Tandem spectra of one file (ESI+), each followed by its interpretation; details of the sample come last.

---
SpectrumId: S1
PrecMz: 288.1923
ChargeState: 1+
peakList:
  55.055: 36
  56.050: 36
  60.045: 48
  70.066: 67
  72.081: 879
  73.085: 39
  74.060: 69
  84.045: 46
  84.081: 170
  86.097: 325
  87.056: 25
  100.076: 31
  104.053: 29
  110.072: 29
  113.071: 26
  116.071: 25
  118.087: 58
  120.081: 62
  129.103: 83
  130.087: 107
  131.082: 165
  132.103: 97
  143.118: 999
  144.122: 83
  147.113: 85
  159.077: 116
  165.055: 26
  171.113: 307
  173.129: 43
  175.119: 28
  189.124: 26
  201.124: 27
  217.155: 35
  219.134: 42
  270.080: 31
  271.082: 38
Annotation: C13H26N3O4+; most likely C13H25N3O4 as [M+H]+. No structure assigned. Confidence 0.99. Elutes at 57 s.
Possible structures for C13H25N3O4 [M+H]+ (probability): Ala-Val-Val, CC(N)C(=O)NC(C(=O)NC(C(=O)O)C(C)C)C(C)C: 35% | Val-Ala-Val, CC(NC(=O)C(N)C(C)C)C(=O)NC(C(=O)O)C(C)C: 4% | none of these: 61%

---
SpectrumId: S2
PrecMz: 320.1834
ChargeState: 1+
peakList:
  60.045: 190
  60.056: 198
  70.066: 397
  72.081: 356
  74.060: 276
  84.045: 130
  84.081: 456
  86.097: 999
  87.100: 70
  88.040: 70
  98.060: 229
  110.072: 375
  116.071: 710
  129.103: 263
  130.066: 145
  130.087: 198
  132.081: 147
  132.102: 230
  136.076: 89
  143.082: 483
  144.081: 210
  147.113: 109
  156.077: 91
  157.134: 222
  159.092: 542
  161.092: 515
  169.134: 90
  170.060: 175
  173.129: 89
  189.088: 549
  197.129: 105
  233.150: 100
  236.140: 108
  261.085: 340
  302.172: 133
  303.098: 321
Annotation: C13H26N3O6+; most likely C13H25N3O6 as [M+H]+. No structure assigned. Class: Carboxylic acids and derivatives. Confidence 0.96. Elutes at 51 s.
Possible structures for C13H25N3O6 [M+H]+ (probability): Ser-Thr-Ile, CCC(C)C(NC(=O)C(NC(=O)C(N)CO)C(C)O)C(=O)O: 11% | Ser-Thr-Leu, CC(C)CC(NC(=O)C(NC(=O)C(N)CO)C(C)O)C(=O)O: 9% | none of these: 80%

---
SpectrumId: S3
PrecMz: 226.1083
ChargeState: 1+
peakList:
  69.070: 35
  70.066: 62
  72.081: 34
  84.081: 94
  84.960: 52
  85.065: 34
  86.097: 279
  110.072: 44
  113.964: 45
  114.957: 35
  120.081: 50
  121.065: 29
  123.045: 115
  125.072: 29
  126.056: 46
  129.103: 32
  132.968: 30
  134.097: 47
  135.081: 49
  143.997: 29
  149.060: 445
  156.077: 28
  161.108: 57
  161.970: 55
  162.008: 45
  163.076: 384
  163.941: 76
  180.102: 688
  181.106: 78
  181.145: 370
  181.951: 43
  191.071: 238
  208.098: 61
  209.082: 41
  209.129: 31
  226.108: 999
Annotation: Peaks explained: 180.102 C10H14NO2+, 163.076 C10H11O2+, 149.060 C9H9O2+, 86.097 C5H12N+. The ion is C11H16NO4+. Confidence 1.00. Elutes at 80 s.

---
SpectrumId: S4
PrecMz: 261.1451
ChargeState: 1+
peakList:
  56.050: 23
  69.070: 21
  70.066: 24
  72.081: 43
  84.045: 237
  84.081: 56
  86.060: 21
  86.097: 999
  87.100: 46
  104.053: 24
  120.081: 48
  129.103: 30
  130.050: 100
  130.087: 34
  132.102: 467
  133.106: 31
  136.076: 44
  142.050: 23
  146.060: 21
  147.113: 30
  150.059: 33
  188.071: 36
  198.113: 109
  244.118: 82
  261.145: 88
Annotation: [M+H]+, C11H20N2O5, CC(C)CC(NC(=O)CCC(N)C(=O)O)C(=O)O, gamma-Glutamylleucine [level 2] A positional isomer or stereoisomer could give the same spectrum. Class: Organic acids and derivatives / Carboxylic acids and derivatives. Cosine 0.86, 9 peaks. Elutes at 68 s.

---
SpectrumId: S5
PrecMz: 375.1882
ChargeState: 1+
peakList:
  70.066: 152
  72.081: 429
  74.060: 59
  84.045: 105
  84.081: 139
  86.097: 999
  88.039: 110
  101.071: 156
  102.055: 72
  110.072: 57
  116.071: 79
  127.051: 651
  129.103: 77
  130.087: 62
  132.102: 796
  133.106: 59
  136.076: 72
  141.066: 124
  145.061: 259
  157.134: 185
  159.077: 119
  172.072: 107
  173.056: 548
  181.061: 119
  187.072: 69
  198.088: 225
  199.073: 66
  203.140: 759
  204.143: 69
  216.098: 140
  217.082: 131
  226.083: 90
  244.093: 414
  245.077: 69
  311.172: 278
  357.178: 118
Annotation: C15H27N4O7+; most likely C15H26N4O7 as [M+H]+. No structure assigned. Confidence 1.00. Elutes at 66 s.

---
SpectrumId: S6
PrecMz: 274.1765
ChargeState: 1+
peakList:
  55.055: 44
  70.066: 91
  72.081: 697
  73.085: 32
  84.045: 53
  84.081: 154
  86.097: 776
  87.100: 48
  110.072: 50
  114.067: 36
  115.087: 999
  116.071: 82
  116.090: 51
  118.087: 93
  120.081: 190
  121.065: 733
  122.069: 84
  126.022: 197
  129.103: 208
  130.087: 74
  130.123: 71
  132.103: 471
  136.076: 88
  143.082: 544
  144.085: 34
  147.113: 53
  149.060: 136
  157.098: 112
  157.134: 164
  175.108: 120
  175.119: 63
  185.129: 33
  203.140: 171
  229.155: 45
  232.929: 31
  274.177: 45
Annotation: C12H24N3O4+; most likely C12H23N3O4 as [M+H]+. No structure assigned. Confidence 0.99. Elutes at 63 s.

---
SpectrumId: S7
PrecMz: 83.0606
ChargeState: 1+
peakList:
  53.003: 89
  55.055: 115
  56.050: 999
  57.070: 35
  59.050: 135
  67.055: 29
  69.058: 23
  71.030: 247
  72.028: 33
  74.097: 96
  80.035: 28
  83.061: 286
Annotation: C4H7N2+; most likely C4H6N2 as [M+H]+. No structure assigned. Confidence 0.97. Elutes at 72 s.
Possible structures for C4H6N2 [M+H]+ (probability): Fomepizole, Cc1cn[nH]c1: 32% | 4-methylimidazole, Cc1cnc[nH]1: 6% | none of these: 62%

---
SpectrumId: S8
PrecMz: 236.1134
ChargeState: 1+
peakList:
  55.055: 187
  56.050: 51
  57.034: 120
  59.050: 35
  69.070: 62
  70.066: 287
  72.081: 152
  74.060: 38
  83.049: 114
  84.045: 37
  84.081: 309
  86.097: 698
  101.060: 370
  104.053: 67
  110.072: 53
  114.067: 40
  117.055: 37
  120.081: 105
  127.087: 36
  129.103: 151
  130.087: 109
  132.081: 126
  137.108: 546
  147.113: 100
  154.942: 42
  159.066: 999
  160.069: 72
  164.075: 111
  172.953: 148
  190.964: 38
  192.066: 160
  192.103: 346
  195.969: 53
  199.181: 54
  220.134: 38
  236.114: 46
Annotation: The ion is C9H18NO6+. Confidence 0.92. Elutes at 55 s.

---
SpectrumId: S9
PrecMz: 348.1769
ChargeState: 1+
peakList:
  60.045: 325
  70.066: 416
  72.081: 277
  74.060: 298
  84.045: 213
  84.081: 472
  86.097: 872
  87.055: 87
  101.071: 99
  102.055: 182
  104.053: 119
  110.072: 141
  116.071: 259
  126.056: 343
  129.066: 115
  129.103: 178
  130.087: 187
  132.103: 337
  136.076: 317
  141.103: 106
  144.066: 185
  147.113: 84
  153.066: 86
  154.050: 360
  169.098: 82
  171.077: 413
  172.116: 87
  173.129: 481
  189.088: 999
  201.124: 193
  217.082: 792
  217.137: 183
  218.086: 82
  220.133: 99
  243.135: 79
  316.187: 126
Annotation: C14H26N3O7+; most likely C14H25N3O7 as [M+H]+. No structure assigned. Confidence 0.99. Elutes at 55 s.

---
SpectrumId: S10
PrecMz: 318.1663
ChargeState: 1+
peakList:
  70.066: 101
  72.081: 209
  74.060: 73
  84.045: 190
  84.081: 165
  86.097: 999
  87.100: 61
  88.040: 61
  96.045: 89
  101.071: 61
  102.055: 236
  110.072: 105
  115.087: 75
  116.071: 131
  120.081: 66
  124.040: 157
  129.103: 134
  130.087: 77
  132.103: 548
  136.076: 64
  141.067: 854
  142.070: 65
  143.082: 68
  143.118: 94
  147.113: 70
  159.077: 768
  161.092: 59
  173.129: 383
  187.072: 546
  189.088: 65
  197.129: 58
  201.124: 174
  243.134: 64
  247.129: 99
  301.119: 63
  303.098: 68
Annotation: Assigned ions: 141.067 C6H9N2O2+, 86.097 C5H12N+. C13H24N3O6+; most likely C13H23N3O6 as [M+H]+. No structure assigned. Confidence 0.99. Elutes at 54 s.

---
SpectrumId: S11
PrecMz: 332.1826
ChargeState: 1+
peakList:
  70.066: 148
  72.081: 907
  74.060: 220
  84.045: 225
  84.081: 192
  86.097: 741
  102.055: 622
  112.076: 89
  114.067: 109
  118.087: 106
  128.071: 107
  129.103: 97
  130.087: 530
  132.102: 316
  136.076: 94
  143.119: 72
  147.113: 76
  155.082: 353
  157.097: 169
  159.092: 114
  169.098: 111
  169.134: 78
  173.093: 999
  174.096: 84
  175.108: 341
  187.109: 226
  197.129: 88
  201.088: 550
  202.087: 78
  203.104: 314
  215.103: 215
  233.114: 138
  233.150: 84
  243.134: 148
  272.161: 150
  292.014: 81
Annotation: Assigned ions: 201.088 C8H13N2O4+, 173.093 C7H13N2O3+, 130.087 C6H12NO2+, 102.055 C4H8NO2+, 86.097 C5H12N+, 72.081 C4H10N+. C14H26N3O6+; most likely C14H25N3O6 as [M+H]+. No structure assigned. Confidence 0.98. Elutes at 71 s.

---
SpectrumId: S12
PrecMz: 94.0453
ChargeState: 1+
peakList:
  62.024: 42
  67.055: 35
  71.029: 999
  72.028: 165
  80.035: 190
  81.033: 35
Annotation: Unknown. Elutes at 63 s.

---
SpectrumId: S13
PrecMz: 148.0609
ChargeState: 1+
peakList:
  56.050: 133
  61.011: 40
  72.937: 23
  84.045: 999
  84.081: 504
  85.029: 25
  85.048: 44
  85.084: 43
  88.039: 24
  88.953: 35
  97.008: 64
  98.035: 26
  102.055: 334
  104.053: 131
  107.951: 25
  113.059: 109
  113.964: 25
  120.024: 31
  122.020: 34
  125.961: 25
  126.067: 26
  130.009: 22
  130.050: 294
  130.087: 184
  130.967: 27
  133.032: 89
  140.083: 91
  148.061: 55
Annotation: Fragment formulas: 130.050 C5H8NO3+, 102.055 C4H8NO2+, 84.045 C4H6NO+, 56.050 C3H6N+. Best structure, with high confidence: glutamic acid, NC(CCC(=O)O)C(=O)O (C5H9NO4, [M+H]+). Class: Carboxylic acids and derivatives. Confidence 0.97. Elutes at 69 s.
Possible structures for C5H9NO4 [M+H]+ (probability): glutamic acid, NC(CCC(=O)O)C(=O)O: 97% | none of these: 3%

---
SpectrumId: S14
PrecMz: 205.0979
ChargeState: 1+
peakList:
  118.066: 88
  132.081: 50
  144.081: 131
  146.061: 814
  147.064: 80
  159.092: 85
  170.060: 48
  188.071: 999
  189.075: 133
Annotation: [M+H]+, C11H12N2O2, C(c1c[nH]c2ccccc12)C(N)C(=O)O, Tryptophan [level 2] Could also be O=C(O)CNCc1c[nH]c2ccccc12. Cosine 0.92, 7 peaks. Elutes at 70 s.

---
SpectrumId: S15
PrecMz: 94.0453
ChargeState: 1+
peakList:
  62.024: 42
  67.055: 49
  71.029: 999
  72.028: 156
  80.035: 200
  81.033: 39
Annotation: No confident match or formula. Elutes at 74 s.

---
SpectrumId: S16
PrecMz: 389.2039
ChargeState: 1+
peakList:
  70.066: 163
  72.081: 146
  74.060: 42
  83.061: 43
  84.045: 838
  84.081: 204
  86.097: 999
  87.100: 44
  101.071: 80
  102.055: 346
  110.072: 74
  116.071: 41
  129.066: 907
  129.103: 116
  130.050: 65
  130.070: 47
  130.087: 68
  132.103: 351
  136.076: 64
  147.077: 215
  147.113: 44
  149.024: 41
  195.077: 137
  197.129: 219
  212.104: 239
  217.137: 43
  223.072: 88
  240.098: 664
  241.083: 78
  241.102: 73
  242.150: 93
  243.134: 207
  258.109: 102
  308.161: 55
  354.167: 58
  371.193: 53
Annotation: Main product ions: 240.098 C10H14N3O4+, 129.066 C5H9N2O2+, 86.097 C5H12N+, 84.045 C4H6NO+. C16H29N4O7+; most likely C16H28N4O7 as [M+H]+. No structure assigned. Confidence 0.96. Elutes at 52 s.
Possible structures for C16H28N4O7 [M+H]+ (probability): Gln-Glu-Ile, CCC(C)C(NC(=O)C(CCC(=O)O)NC(=O)C(N)CCC(N)=O)C(=O)O: 6% | Glu-Gln-Ile, CCC(C)C(NC(=O)C(CCC(N)=O)NC(=O)C(N)CCC(=O)O)C(=O)O: 4% | none of these: 90%

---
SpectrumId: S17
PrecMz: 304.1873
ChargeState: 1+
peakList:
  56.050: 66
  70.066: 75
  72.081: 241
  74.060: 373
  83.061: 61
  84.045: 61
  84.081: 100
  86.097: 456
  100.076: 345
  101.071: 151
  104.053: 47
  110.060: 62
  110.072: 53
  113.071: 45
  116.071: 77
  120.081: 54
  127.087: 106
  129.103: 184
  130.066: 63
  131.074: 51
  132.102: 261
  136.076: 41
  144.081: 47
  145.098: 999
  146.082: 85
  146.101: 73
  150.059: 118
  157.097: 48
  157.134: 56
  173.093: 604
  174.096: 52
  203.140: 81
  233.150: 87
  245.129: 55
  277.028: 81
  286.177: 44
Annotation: Fragments: 173.093 C7H13N2O3+, 145.098 C6H13N2O2+, 86.097 C5H12N+. C13H26N3O5+; most likely C13H25N3O5 as [M+H]+. No structure assigned. Confidence 0.99. Elutes at 61 s.
Possible structures for C13H25N3O5 [M+H]+ (probability): Thr-Ala-Ile, CCC(C)C(NC(=O)C(C)NC(=O)C(N)C(C)O)C(=O)O: 9% | Thr-Ala-Leu, CC(C)CC(NC(=O)C(C)NC(=O)C(N)C(C)O)C(=O)O: 5% | Ala-Thr-Ile, CCC(C)C(NC(=O)C(NC(=O)C(C)N)C(C)O)C(=O)O: 3% | none of these: 83%

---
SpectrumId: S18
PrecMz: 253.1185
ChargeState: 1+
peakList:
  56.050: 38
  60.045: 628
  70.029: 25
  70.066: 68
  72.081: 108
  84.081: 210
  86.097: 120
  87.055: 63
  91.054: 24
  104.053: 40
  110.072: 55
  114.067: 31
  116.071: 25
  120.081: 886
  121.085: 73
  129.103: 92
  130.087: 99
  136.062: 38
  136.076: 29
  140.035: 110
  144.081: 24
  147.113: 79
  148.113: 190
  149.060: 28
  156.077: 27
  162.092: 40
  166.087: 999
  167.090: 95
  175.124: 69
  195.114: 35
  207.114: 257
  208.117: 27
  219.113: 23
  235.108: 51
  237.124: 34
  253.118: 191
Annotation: Assigned ions: 166.087 C9H12NO2+, 120.081 C8H10N+, 60.045 C2H6NO+. Ser-phe, C12H16N2O4, [M+H]+, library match (level 2). SMILES NC(CO)C(=O)NC(Cc1ccccc1)C(=O)O. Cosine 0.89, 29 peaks. Elutes at 49 s.

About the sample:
Sample origin: Mus musculus
Acquired on: Q-Exactive
Genotype: Apoe knockout
Material: feces
Study: ApoEKO IHC mousegut
Repository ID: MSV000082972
